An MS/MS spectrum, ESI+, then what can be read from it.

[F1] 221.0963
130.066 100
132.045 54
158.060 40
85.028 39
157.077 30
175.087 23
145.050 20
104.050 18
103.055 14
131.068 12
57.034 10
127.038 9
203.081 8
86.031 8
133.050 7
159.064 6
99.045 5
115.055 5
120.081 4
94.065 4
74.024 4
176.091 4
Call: Not annotated. It comes off at 1.4 min.

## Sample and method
Sample origin: Homo sapiens
Acquired on: impact II
Study design: Comparison of full-scan, data-dependent and data-independent acquisition modes in untargeted LC-MS metabolomics. A standard mixture of 134 endogenous metabolites and a human urine sample were analysed at high and low amounts. These runs are reversed-phase positive mode DDA.
Preparation in this study: Standard mixture and urine analysed by reversed-phase LC, positive electrospray ionization, Bruker impact II QTOF, data-dependent acquisition; high and low sample amounts, triplicate injections.
Material: urine
Dose: High concentration
Method: reversed-phase, positive mode
Title: MetaboLights MTBLS1572 - GNPS Comparison of Full-Scan, Data-Dependent, and Data-Independent Acquisition Modes in Liquid Chromatography-Mass Spectrometry Based Untargeted Metabolomics.
